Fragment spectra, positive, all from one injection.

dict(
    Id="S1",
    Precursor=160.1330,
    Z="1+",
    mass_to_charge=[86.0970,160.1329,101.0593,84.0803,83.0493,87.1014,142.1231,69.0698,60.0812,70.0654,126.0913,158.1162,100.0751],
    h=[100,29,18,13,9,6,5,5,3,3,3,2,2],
    assignment=["C5H12N+ (loss of C3H6O2)","precursor","C5H9O2+ (loss of C3H9N)","C5H10N+ (loss of C3H8O2)","C5H7O+ (loss of C3H11NO)","","C8H16NO+ (loss of H2O)","C5H9+ (loss of C3H9NO2)","","","","",""]
)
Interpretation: Composition C8H18NO2+; not identified further. Elutes at 16 s.

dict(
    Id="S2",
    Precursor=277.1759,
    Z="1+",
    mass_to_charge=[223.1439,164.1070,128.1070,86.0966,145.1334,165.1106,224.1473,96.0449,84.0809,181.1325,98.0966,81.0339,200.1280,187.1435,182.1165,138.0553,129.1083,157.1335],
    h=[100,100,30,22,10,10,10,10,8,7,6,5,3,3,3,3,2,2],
    assignment=["C12H19N2O2+ (loss of 3 H2O)","C10H14NO+","C7H14NO+","C5H12N+","C7H17N2O+","","","C5H6NO+","C5H10N+","C10H17N2O+ (loss of C2H8O4)","C6H12N+","C5H5O+","","","","","",""]
)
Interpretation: Ion C12H25N2O5+, likely [M+H]+ of C12H24N2O5; structure open. Elutes at 19 s.
Candidates for C12H24N2O5 [M+H]+, with the chance of each: CC(=O)NCCCCCNCC(=O)C(O)C(O)CO (in silico), p=0.15; CC(=O)NCCCCCNCC1(O)OCC(O)C1O (in silico), p=0.05; none of these, p=0.80

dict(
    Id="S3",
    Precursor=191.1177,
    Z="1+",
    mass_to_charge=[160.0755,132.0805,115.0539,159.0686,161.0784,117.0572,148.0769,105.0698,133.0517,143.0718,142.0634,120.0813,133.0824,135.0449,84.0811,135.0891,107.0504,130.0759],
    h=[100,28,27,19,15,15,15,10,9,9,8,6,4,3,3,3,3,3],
    assignment=["C10H10NO+ (loss of CH5N)","C9H10N+ (loss of C2H5NO)","C9H7+ (loss of C2H8N2O)","C10H9NO+•","","C8H7N+•","","C8H9+ (loss of C3H6N2O)","","","","C8H10N+ (loss of C3H5NO)","","","","","",""]
)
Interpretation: Ion C11H15N2O+, likely [M+H]+ of C11H14N2O; structure open. Elutes at 31 s.
Candidates for C11H14N2O [M+H]+, with the chance of each: N-Methylserotonin, CNCCc1c[nH]c2ccc(O)cc12, p=0.41; Norpsilocin, CNCCc1c[nH]c2cccc(O)c12, p=0.08; none of these, p=0.51

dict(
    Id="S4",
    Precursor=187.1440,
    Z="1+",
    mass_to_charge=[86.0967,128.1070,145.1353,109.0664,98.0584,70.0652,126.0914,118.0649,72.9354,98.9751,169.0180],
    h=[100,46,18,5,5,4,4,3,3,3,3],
    assignment=["C5H12N+","C7H14NO+ (loss of C2H5NO)","","","","C4H8N+","","","","",""]
)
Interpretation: Best structure, with high confidence: N-(5-acetamidopentyl)acetamide, CC(=O)NCCCCCNC(C)=O (C9H18N2O2, [M+H]+). Elutes at 48 s.
Candidates for C9H18N2O2 [M+H]+, with the chance of each: N-(5-acetamidopentyl)acetamide, CC(=O)NCCCCCNC(C)=O, p=0.96; none of these, p=0.04

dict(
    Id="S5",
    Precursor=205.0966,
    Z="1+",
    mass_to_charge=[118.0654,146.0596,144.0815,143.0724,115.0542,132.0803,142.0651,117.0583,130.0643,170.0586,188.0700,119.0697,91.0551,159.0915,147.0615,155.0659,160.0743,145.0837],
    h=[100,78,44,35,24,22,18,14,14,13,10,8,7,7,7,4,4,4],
    assignment=["C8H8N+ (loss of C3H5NO2)","C9H8NO+ (loss of C2H5NO)","C10H10N+ (loss of CH3NO2)","C10H9N+•","C9H7+ (loss of C2H6N2O2)","C9H10N+ (loss of C2H3NO2)","C10H8N+ (loss of CH5NO2)","","C9H8N+ indolylmethyl (quinolinium)","","C11H10NO2+ (loss of NH3)","","C7H7+","C10H11N2+ tryptophan immonium","","","",""]
)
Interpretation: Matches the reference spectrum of Tryptophan. Formula C11H12N2O2, ion [M+H]+, structure NC(Cc1c[nH]c2ccccc12)C(=O)O. Elutes at 56 s.

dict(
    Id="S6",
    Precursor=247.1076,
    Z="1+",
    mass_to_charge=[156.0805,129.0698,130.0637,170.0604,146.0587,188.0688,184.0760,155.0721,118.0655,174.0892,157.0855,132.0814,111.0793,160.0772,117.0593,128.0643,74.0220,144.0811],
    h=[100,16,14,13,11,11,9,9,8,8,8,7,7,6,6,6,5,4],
    assignment=["C11H10N+ (loss of C2H5NO3)","C10H9+","","C11H8NO+ (loss of C2H7NO2)","","","C12H10NO+ (loss of CH5NO2)","","C8H8N+","","","C9H10N+","","","","","","C10H10N+"]
)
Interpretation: Ion C13H15N2O3+, likely [M+H]+ of C13H14N2O3; structure open. Elutes at 89 s.
Candidates for C13H14N2O3 [M+H]+, with the chance of each: O=C(O)C1Cc2c([nH]c3ccccc23)C(CO)N1, p=0.38; 3-(2-acetyl-1H-indol-3-yl)-2-aminopropanoic acid, CC(=O)c1[nH]c2ccccc2c1CC(N)C(=O)O, p=0.04; 3-(3-acetylindol-3-yl)-2-aminopropanoic acid, CC(=O)C1(CC(N)C(=O)O)C=Nc2ccccc21, p=0.03; none of these, p=0.55

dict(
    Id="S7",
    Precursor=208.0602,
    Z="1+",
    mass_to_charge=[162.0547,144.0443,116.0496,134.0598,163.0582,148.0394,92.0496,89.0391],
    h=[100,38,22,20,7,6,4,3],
    assignment=["C9H8NO2+ (loss of CH2O2)","C9H6NO+ (loss of CH2O2 + H2O)","C8H6N+ (loss of C2H4O4)","C8H8NO+ (loss of C2H2O3)","","C8H6NO2+ (loss of C2H4O2)","C6H6N+",""]
)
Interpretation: Ion C10H10NO4+, likely [M+H]+ of C10H9NO4; structure open. Elutes at 98 s.
Candidates for C10H9NO4 [M+H]+, with the chance of each: 2-(7-hydroxy-2-oxo-1,3-dihydroindol-3-yl)acetic acid, O=C(O)CC1C(=O)Nc2c(O)cccc21, p=0.14; 2-(6-hydroxy-2-oxo-1,3-dihydroindol-3-yl)acetic acid, O=C(O)CC1C(=O)Nc2cc(O)ccc21, p=0.05; 2-(5-hydroxy-2-oxo-1,3-dihydroindol-3-yl)acetic acid, O=C(O)CC1C(=O)Nc2ccc(O)cc21 (in silico), p=0.03; none of these, p=0.78

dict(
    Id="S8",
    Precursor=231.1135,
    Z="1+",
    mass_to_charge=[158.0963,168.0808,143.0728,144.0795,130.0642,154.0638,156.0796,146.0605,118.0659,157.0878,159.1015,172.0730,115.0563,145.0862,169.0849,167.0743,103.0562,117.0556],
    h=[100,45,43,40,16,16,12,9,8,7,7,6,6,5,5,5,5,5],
    assignment=["C11H12N+ (loss of C2H3NO2)","C12H10N+ (loss of CH5NO2)","C10H9N+•","","C9H8N+ indolylmethyl (quinolinium)","","C11H10N+ (loss of C2H5NO2)","C9H8NO+ (loss of C4H7NO)","C8H8N+","","","","","","","","",""]
)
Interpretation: Level 2: Tetrahydroharman-3-carboxylic acid | C13H14N2O2 | [M+H]+ | CC1NC(C(=O)O)Cc2c1[nH]c1ccccc21. Elutes at 110 s.

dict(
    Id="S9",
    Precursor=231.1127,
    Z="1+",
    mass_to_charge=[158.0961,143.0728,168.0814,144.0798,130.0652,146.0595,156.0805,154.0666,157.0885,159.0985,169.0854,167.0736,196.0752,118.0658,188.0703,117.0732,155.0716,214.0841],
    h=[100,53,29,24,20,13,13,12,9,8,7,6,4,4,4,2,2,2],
    assignment=["C11H12N+ (loss of C2H3NO2)","C10H9N+•","C12H10N+ (loss of CH5NO2)","C10H10N+ (loss of C3H5NO2)","C9H8N+ indolylmethyl (quinolinium)","C9H8NO+ (loss of C4H7NO)","C11H10N+ (loss of C2H5NO2)","","","","","","C13H10NO+ (loss of H2O + NH3)","C8H8N+","C11H10NO2+ (loss of C2H5N)","","",""]
)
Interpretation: [M+H]+, C13H14N2O2, c1cccc2c3c([nH]c12)C(C)NC(C(=O)O)C3, Tetrahydroharman-3-carboxylic acid [level 2]. Elutes at 111 s.

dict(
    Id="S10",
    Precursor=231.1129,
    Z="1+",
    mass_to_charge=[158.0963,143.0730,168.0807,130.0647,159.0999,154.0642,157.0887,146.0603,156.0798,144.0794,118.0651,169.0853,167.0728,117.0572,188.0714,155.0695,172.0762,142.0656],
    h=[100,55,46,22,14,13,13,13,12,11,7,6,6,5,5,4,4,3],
    assignment=["C11H12N+ (loss of C2H3NO2)","C10H9N+•","C12H10N+ (loss of CH5NO2)","C9H8N+ indolylmethyl (quinolinium)","","C11H8N+ (loss of C2H7NO2)","C11H11N+•","C9H8NO+ (loss of C4H7NO)","C11H10N+ (loss of C2H5NO2)","","C8H8N+","","","","C11H10NO2+ (loss of C2H5N)","","","C10H8N+ (loss of C3H7NO2)"]
)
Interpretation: [M+H]+, C13H14N2O2, C(=O)(O)C1Cc2c([nH]c3ccccc23)C(C)N1, Tetrahydroharman-3-carboxylic acid [level 2]. Elutes at 116 s.

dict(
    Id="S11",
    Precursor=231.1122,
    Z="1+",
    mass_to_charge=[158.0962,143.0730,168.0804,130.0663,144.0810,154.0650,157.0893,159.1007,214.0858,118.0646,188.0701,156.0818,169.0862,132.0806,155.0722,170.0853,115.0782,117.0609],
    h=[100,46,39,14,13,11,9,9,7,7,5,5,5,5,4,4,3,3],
    assignment=["C11H12N+ (loss of C2H3NO2)","C10H9N+•","C12H10N+ (loss of CH5NO2)","","C10H10N+ (loss of C3H5NO2)","C11H8N+ (loss of C2H7NO2)","","","C13H12NO2+ (loss of NH3)","C8H8N+","C11H10NO2+ (loss of C2H5N)","","","","","","",""]
)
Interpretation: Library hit: Tetrahydroharman-3-carboxylic acid; C13H14N2O2; [M+H]+; CC1NC(C(=O)O)Cc2c1[nH]c1ccccc21. Elutes at 157 s.

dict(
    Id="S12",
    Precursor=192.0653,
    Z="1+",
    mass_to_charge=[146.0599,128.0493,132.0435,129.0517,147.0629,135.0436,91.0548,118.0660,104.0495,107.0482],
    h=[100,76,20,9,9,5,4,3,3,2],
    assignment=["C9H8NO+ (loss of CH2O2)","C9H6N+ (loss of CH2O2 + H2O)","C8H6NO+ (loss of C2H4O2)","","","","C7H7+ benzyl/tropylium","C8H8N+ (loss of C2H2O3)","C7H6N+ (loss of C3H4O3)",""]
)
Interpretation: Neutral formula C10H9NO3 ([M+H]+); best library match (2-oxo-2,3-dihydro-1H-indol-3-yl)acetic acid, SMILES O=C(O)CC1C(O)=Nc2ccccc21. Elutes at 172 s.

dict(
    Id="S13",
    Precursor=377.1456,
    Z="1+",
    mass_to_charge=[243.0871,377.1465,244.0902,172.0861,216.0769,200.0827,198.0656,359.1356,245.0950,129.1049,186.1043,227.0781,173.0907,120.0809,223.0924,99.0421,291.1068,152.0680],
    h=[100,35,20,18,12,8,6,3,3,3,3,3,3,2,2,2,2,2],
    assignment=["","precursor","","C10H10N3+","","","C11H8N3O+","C17H19N4O5+ (loss of H2O)","","","","","","","","","",""]
)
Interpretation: Tentative: Riboflavin (C17H20N4O6, [M+H]+), Cc1cc2nc3c(=O)[nH]c(=O)nc-3n(CC(O)C(O)C(O)CO)c2cc1C, or a close isomer. Elutes at 198 s.

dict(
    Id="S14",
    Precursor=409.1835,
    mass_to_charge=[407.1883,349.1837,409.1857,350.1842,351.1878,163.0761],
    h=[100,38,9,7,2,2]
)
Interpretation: No confident match or formula. Elutes at 200 s.

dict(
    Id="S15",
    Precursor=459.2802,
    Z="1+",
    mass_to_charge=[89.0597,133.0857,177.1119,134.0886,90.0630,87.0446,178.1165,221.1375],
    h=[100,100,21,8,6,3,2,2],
    assignment=["C4H9O2+","C6H13O3+","C8H17O4+","","","C4H7O2+","","C10H21O5+"]
)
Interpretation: [M+H]+ of C20H42O11. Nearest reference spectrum decaethylene glycol, OCCOCCOCCOCCOCCOCCOCCOCCOCCOCCO; the fit is partial, so an isomer is as likely. Elutes at 216 s.

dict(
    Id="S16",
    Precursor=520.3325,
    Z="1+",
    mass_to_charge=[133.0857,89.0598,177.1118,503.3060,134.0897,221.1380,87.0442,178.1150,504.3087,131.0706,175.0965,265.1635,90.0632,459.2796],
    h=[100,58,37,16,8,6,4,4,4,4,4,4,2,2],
    assignment=["C6H13O3+","C4H9O2+","C8H17O4+","C22H47O12+ (loss of NH3)","","C10H21O5+","C4H7O2+","","","C6H11O3+","C8H15O4+","","",""]
)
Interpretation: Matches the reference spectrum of undecaethylene glycol. Formula C22H46O12, ion [M+NH4]+, structure OCCOCCOCCOCCOCCOCCOCCOCCOCCOCCOCCO. Elutes at 222 s.

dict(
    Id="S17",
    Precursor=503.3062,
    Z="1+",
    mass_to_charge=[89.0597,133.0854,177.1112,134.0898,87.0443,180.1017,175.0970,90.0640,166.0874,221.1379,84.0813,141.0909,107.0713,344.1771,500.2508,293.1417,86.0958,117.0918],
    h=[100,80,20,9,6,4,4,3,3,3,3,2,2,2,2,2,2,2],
    assignment=["C4H9O2+","C6H13O3+","C8H17O4+","","C4H7O2+","","C8H15O4+","","","C10H21O5+","","","","","","","","C6H13O2+"]
)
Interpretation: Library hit: undecaethylene glycol; C22H46O12; [M+H]+; OCCOCCOCCOCCOCCOCCOCCOCCOCCOCCOCCO. Co-elutes with S16, which gives this ion as a fragment: possibly formed in the source. Elutes at 224 s.

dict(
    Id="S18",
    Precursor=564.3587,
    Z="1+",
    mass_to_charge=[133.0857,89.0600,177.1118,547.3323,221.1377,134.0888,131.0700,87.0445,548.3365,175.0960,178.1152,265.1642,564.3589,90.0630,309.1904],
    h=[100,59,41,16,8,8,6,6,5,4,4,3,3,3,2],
    assignment=["C6H13O3+","C4H9O2+","C8H17O4+","C24H51O13+ (loss of NH3)","C10H21O5+","","C6H11O3+","C4H7O2+","","C8H15O4+","","C12H25O6+","precursor","","C14H29O7+"]
)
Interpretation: [M+NH4]+, C24H50O13, OCCOCCOCCOCCOCCOCCOCCOCCOCCOCCOCCOCCO, dodecaethylene glycol [level 2]. Elutes at 228 s.

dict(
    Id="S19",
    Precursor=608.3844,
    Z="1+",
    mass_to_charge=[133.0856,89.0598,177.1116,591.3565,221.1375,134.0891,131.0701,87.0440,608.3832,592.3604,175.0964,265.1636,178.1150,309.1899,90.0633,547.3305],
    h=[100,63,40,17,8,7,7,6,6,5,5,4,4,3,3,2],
    assignment=["C6H13O3+","C4H9O2+","C8H17O4+","","C10H21O5+","","","C4H7O2+","precursor","","","C12H25O6+","","C14H29O7+","",""]
)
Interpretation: Putatively HO-PEG13-OH (C26H54O14, [M+NH4]+): OCCOCCOCCOCCOCCOCCOCCOCCOCCOCCOCCOCCOCCO. Elutes at 233 s.

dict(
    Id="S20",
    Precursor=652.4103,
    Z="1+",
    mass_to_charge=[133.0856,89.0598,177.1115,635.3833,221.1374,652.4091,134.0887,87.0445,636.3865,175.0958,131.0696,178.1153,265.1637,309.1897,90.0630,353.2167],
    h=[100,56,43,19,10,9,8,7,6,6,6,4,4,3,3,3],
    assignment=["C6H13O3+","C4H9O2+","C8H17O4+","","C10H21O5+","precursor","","C4H7O2+","","C8H15O4+","C6H11O3+","","","","","C16H33O8+"]
)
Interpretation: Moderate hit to HO-PEG14-OH, C(COCCOCCOCCOCCOCCOCCOCCOCCOCCOCCOCCO)OCCOCCO; C28H58O15 as [M+NH4]+. The formula is firmer than the structure. Elutes at 238 s.

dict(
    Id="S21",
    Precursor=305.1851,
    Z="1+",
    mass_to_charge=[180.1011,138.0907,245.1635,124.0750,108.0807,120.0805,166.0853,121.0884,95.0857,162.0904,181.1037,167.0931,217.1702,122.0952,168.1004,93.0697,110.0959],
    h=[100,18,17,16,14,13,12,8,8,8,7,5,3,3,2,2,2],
    assignment=["C10H14NO2+","C8H12NO+","C15H21N2O+ (loss of C2H4O2)","C7H10NO+","C7H10N+","C8H10N+","C9H12NO2+","","C7H11+","C10H12NO+","","","","","","",""]
)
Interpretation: Composition C17H25N2O3+; not identified further. Elutes at 252 s.

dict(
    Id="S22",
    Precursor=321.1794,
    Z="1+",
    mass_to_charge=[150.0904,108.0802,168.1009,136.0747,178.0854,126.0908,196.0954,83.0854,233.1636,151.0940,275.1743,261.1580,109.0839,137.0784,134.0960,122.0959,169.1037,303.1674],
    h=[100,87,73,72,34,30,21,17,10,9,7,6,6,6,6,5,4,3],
    assignment=["C9H12NO+","C7H10N+","C9H14NO2+","C8H10NO+","C10H12NO2+","C7H12NO+","","C6H11+","","","C16H23N2O2+ (loss of CH2O2)","","","","C9H12N+","C8H12N+","",""]
)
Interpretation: Ion C17H25N2O4+, likely [M+H]+ of C17H24N2O4; structure open. Elutes at 266 s.

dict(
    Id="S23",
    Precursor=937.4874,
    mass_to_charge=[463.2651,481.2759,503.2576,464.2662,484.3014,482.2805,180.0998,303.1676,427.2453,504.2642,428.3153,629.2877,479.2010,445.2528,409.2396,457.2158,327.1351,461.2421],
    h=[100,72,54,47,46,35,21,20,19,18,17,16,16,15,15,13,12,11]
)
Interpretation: No confident match or formula. Elutes at 291 s.

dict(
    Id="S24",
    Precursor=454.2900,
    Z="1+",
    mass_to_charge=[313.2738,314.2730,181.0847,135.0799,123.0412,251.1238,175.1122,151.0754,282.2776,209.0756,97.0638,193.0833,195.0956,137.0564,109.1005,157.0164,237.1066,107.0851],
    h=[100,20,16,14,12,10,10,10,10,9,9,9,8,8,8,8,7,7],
    assignment=["C19H37O3+","","","C9H11O+","","","C12H15O+","C9H11O2+","","","C6H9O+","","","","C8H13+","","","C8H11+"]
)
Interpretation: Fragments are those of a lysophosphatidylethanolamine. Mass fits LPE 16:0, C21H44NO7P, as [M+H]+. Elutes at 409 s.

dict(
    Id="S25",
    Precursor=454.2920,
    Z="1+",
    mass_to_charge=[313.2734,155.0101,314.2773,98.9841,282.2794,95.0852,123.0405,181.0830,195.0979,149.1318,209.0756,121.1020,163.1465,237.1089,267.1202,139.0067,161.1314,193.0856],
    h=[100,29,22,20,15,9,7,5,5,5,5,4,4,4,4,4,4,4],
    assignment=["C19H37O3+","C3H8O5P+","","H4O4P+","C18H36NO+","C7H11+","","","","C11H17+","","C9H13+","","","","","",""]
)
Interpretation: LPE 16:0, C21H44NO7P, [M+H]+; lysophosphatidylethanolamine by its class-specific fragments. Elutes at 414 s.

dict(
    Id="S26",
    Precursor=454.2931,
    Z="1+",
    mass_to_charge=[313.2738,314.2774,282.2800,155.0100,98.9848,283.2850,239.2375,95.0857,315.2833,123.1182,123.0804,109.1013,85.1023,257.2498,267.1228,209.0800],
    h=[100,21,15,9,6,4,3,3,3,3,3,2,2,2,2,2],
    assignment=["C19H37O3+","","C18H36NO+","C3H8O5P+","H4O4P+","","","","","","","","","","",""]
)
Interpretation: Fragments are those of a lysophosphatidylethanolamine. Mass fits LPE 16:0, C21H44NO7P, as [M+H]+. Elutes at 415 s.

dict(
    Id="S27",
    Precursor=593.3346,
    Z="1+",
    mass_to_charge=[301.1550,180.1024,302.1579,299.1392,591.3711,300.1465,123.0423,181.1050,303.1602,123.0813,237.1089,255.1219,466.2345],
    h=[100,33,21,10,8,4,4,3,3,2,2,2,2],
    assignment=["C17H21N2O3+","C10H14NO2+","","C17H19N2O3+","","","","","","","","",""]
)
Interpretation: Ion C33H45N4O6+, likely [M+H]+ of C33H44N4O6; structure open. Elutes at 423 s.
Candidates for C33H44N4O6 [M+H]+, with the chance of each: Urobilinogen, CCC1=C(C)C(Cc2[nH]c(Cc3[nH]c(CC4NC(=O)C(C)=C4CC)c(C)c3CCC(=O)O)c(CCC(=O)O)c2C)NC1=O, p=0.30; none of these, p=0.70

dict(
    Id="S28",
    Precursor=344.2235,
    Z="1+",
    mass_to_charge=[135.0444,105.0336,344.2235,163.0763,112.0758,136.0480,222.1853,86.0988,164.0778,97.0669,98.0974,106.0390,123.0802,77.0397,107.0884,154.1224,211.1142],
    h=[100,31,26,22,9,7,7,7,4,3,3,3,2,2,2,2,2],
    assignment=["C8H7O2+","C7H5O+","precursor","","C6H10NO+","","C14H24NO+","","","","","","","","","",""]
)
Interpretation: Composition C21H30NO3+; not identified further. Elutes at 437 s.

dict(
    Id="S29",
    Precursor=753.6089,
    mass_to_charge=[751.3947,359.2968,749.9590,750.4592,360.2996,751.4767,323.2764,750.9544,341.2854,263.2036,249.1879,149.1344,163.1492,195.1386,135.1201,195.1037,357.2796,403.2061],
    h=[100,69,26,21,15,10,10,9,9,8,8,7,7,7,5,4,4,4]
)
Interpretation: No confident match or formula. Elutes at 443 s.

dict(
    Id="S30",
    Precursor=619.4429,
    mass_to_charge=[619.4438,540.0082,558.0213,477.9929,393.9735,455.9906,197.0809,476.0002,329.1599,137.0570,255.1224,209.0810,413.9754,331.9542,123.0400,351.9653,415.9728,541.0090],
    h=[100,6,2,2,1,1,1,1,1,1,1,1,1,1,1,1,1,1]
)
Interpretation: Unknown. Elutes at 460 s.

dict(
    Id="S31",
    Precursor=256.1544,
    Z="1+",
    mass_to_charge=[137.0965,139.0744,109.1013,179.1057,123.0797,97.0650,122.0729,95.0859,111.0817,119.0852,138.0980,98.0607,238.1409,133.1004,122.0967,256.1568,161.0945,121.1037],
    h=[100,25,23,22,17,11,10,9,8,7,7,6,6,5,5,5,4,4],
    assignment=["C9H13O+","C8H11O2+","C8H13+","C11H15O2+ (loss of C2H7NO2)","","C6H9O+","","C7H11+","","C9H11+","","C5H8NO+","","C10H13+","C8H12N+","precursor","",""]
)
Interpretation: Composition C13H22NO4+; not identified further. Elutes at 660 s.

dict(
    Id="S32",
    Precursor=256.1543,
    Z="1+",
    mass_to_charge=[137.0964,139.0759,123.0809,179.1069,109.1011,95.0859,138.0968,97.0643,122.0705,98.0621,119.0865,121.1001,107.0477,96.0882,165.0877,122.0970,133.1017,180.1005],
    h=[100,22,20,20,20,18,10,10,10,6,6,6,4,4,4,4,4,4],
    assignment=["C9H13O+","C8H11O2+","","C11H15O2+ (loss of C2H7NO2)","C8H13+","C7H11+","","C6H9O+","","","","C9H13+","","","","C8H12N+","",""]
)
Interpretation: Composition C13H22NO4+; not identified further. Elutes at 691 s.

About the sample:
Species: Homo sapiens
Instrument: maXis
Preparation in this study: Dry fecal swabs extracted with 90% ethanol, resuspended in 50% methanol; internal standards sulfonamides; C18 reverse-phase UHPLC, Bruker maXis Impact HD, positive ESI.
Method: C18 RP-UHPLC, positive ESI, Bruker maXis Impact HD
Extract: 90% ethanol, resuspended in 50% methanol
Material: feces (swab extract)
Title: feeding study
Keywords: human, fecal, swab wash test
